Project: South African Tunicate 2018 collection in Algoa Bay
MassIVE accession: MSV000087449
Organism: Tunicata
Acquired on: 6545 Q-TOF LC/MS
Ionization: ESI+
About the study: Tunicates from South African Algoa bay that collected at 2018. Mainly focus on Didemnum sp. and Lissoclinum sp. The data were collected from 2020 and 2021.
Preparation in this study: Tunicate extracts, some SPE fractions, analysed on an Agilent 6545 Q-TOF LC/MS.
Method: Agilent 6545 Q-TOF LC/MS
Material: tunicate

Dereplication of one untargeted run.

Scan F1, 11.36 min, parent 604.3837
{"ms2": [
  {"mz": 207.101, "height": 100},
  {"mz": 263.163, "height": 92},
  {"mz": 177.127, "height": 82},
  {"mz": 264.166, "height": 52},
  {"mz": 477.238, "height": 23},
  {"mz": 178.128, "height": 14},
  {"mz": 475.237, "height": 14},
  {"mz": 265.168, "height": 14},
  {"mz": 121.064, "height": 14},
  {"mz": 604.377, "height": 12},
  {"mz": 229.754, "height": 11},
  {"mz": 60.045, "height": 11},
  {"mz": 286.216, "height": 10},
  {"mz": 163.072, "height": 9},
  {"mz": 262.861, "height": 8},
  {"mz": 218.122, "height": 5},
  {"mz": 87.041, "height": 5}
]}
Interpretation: Ion formula C34H54NO8+; adduct and structure open. Likely class: Benzene and substituted derivatives.
Peak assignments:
121.064: C8H9O+
177.127: C12H17O+
207.101: C12H15O3+
263.163: C16H23O3+
286.216: C19H28NO+
477.238: C25H35NO8+•

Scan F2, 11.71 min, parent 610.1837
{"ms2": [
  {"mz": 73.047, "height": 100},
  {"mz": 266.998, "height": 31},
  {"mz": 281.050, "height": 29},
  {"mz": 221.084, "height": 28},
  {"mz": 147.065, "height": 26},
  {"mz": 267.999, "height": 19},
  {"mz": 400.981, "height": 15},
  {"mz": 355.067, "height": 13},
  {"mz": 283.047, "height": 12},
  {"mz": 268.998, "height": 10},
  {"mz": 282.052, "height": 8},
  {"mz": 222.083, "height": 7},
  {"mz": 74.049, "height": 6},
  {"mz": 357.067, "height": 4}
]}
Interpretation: Unassigned.

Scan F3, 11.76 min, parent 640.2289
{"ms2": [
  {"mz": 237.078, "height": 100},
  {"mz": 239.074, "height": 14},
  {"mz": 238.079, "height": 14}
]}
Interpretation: Unassigned.

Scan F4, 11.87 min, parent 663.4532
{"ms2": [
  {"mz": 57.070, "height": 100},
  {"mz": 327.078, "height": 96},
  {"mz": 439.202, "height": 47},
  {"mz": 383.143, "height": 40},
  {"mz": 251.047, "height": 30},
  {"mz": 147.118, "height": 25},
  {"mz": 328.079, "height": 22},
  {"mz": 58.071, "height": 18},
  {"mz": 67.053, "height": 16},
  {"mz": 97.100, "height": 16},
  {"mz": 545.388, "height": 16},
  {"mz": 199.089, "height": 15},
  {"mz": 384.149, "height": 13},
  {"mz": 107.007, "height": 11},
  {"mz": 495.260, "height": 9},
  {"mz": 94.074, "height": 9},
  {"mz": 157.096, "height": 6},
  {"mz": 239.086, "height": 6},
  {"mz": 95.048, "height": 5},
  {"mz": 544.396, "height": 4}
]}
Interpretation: C42H64O4P+; most likely C42H63O4P as [M+H]+. No structure assigned. Likely class: Organic phosphoric acids and derivatives.
Peak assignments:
57.070: C4H9+
97.100: C7H13+
239.086: C19H11+
251.047: C12H12O4P+
327.078: C18H16O4P+
439.202: C26H32O4P+
Chance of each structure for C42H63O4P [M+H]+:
Tris(2,4-di-tert-butylphenyl)phosphate, CC(C)(C)c1ccc(OP(=O)(Oc2ccc(C(C)(C)C)cc2C(C)(C)C)Oc2ccc(C(C)(C)C)cc2C(C)(C)C)c(C(C)(C)C)c1: 0.45
tris[2-(2,4,4-trimethylpentan-2-yl)phenyl] phosphate, CC(C)(C)CC(C)(C)c1ccccc1OP(=O)(Oc1ccccc1C(C)(C)CC(C)(C)C)Oc1ccccc1C(C)(C)CC(C)(C)C: 0.05
none of these: 0.50

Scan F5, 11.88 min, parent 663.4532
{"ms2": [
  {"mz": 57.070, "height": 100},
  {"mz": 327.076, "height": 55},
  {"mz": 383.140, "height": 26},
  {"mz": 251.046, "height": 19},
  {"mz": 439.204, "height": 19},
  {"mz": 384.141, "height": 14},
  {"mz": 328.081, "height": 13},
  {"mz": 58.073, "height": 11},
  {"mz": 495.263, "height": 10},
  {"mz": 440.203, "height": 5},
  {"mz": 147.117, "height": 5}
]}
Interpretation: C42H64O4P+; most likely C42H63O4P as [M+H]+. No structure assigned.
Peak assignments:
57.070: C4H9+
147.117: C11H15+
251.046: C12H12O4P+
327.076: C18H16O4P+
383.140: C22H24O4P+
439.204: C26H32O4P+
495.263: C30H40O4P+
Chance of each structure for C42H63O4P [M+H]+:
Tris(2,4-di-tert-butylphenyl)phosphate, CC(C)(C)c1ccc(OP(=O)(Oc2ccc(C(C)(C)C)cc2C(C)(C)C)Oc2ccc(C(C)(C)C)cc2C(C)(C)C)c(C(C)(C)C)c1: 0.46
tris[2-(2,4,4-trimethylpentan-2-yl)phenyl] phosphate, CC(C)(C)CC(C)(C)c1ccccc1OP(=O)(Oc1ccccc1C(C)(C)CC(C)(C)C)Oc1ccccc1C(C)(C)CC(C)(C)C: 0.05
none of these: 0.49

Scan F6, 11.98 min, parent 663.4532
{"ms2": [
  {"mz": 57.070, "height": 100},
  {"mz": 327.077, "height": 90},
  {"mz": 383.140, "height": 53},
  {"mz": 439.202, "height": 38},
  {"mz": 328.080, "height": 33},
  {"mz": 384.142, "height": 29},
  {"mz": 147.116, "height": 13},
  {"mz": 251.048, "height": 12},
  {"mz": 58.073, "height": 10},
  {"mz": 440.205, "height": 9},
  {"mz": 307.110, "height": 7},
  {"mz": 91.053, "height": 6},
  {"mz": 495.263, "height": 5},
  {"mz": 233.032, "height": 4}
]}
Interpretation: C42H64O4P+; most likely C42H63O4P as [M+H]+. No structure assigned. Likely class: Organic phosphoric acids and derivatives.
Peak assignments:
57.070: C4H9+
147.116: C11H15+
327.077: C18H16O4P+
383.140: C22H24O4P+
439.202: C26H32O4P+
495.263: C30H40O4P+
Chance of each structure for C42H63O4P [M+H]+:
Tris(2,4-di-tert-butylphenyl)phosphate, CC(C)(C)c1ccc(OP(=O)(Oc2ccc(C(C)(C)C)cc2C(C)(C)C)Oc2ccc(C(C)(C)C)cc2C(C)(C)C)c(C(C)(C)C)c1: 0.47
tris[2-(2,4,4-trimethylpentan-2-yl)phenyl] phosphate, CC(C)(C)CC(C)(C)c1ccccc1OP(=O)(Oc1ccccc1C(C)(C)CC(C)(C)C)Oc1ccccc1C(C)(C)CC(C)(C)C: 0.05
none of these: 0.48

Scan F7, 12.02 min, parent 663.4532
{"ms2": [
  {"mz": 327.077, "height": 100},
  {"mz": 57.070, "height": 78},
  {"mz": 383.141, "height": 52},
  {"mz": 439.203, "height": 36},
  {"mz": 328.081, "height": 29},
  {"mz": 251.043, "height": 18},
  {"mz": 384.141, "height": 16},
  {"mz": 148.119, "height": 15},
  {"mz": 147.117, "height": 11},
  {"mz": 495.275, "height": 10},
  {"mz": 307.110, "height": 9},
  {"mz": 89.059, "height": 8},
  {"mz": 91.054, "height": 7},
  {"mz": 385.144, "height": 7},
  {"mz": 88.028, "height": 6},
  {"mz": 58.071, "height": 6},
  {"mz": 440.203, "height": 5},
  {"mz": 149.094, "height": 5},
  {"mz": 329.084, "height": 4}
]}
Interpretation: C42H64O4P+; most likely C42H63O4P as [M+H]+. No structure assigned. Likely class: Organic phosphoric acids and derivatives.
Peak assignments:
57.070: C4H9+
91.054: C7H7+
147.117: C11H15+
327.077: C18H16O4P+
383.141: C22H24O4P+
439.203: C26H32O4P+
Chance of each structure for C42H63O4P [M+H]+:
Tris(2,4-di-tert-butylphenyl)phosphate, CC(C)(C)c1ccc(OP(=O)(Oc2ccc(C(C)(C)C)cc2C(C)(C)C)Oc2ccc(C(C)(C)C)cc2C(C)(C)C)c(C(C)(C)C)c1: 0.46
tris[2-(2,4,4-trimethylpentan-2-yl)phenyl] phosphate, CC(C)(C)CC(C)(C)c1ccccc1OP(=O)(Oc1ccccc1C(C)(C)CC(C)(C)C)Oc1ccccc1C(C)(C)CC(C)(C)C: 0.05
none of these: 0.49

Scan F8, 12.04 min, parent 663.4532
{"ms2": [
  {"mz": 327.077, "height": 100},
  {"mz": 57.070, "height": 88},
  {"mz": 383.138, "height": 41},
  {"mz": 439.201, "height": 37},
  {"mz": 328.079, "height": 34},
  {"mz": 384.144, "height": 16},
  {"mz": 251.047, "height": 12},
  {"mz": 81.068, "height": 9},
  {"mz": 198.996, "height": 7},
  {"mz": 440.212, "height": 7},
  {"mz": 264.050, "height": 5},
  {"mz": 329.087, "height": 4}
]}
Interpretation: C42H64O4P+; most likely C42H63O4P as [M+H]+. No structure assigned. Likely class: Organic phosphoric acids and derivatives.
Peak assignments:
57.070: C4H9+
251.047: C12H12O4P+
327.077: C18H16O4P+
439.201: C26H32O4P+
Chance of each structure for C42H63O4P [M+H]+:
Tris(2,4-di-tert-butylphenyl)phosphate, CC(C)(C)c1ccc(OP(=O)(Oc2ccc(C(C)(C)C)cc2C(C)(C)C)Oc2ccc(C(C)(C)C)cc2C(C)(C)C)c(C(C)(C)C)c1: 0.46
tris[2-(2,4,4-trimethylpentan-2-yl)phenyl] phosphate, CC(C)(C)CC(C)(C)c1ccccc1OP(=O)(Oc1ccccc1C(C)(C)CC(C)(C)C)Oc1ccccc1C(C)(C)CC(C)(C)C: 0.05
none of these: 0.49

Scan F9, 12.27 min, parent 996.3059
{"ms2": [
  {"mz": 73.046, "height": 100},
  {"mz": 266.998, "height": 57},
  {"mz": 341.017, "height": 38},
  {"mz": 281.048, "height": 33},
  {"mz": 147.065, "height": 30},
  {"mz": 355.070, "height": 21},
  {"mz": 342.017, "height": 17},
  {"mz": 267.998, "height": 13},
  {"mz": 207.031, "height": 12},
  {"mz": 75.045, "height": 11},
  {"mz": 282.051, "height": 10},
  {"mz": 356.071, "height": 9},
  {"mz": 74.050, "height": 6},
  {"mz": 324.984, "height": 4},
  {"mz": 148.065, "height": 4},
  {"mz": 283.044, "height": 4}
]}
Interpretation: Unknown.

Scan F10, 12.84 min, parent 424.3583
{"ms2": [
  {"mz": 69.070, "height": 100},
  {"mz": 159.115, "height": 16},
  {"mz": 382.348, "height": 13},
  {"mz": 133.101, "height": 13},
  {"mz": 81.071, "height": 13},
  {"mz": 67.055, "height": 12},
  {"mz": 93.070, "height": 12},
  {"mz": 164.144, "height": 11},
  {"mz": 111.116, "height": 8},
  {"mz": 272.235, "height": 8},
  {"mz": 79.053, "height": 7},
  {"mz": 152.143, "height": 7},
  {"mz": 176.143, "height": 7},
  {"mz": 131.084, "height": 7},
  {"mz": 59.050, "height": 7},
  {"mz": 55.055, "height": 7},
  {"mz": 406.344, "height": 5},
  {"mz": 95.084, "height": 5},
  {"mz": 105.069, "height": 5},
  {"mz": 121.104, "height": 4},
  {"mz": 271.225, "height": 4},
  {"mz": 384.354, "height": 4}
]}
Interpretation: Level 4: C29H45NO | [M+H]+.
Peak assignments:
55.055: C4H7+
59.050: C3H7O+
67.055: C5H7+
69.070: C5H9+
93.070: C7H9+
105.069: C8H9+
111.116: C8H15+
133.101: C10H13+
152.143: C10H18N+
164.144: C11H18N+
176.143: C12H18N+
382.348: C27H44N+ (loss of C2H2O)
406.344: C29H44N+ (loss of H2O)

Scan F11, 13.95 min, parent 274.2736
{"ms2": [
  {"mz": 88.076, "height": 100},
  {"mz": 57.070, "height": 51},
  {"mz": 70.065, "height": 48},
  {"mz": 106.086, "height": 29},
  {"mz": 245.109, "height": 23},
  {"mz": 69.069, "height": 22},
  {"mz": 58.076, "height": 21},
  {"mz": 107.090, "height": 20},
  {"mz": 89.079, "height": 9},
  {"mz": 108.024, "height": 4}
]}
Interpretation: Ion formula C16H36NO2+; adduct and structure open.
Peak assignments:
57.070: C4H9+
69.069: C5H9+
70.065: C4H8N+
88.076: C4H10NO+
106.086: C4H12NO2+
Chance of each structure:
Palmitic acid, CCCCCCCCCCCCCCCC(=O)O as [M+NH4]+: 0.30
Lauryldiethanolamine, CCCCCCCCCCCCN(CCO)CCO as [M+H]+: 0.28
none of these: 0.42

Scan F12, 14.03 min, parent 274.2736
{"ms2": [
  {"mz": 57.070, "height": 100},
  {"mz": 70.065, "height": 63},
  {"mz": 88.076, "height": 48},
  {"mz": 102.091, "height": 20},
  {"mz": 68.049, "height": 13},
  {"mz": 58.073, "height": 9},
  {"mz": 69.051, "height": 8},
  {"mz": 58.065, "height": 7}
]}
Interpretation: Ion formula C16H36NO2+; adduct and structure open.
Peak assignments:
57.070: C4H9+
58.065: C3H8N+
68.049: C4H6N+
70.065: C4H8N+
88.076: C4H10NO+
102.091: C5H12NO+
Chance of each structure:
Lauryldiethanolamine, CCCCCCCCCCCCN(CCO)CCO as [M+H]+: 0.16
2-[2-ethyldecyl(2-hydroxyethyl)amino]ethanol, CCCCCCCCC(CC)CN(CCO)CCO as [M+H]+: 0.05
Palmitic acid, CCCCCCCCCCCCCCCC(=O)O as [M+NH4]+: 0.04
none of these: 0.75
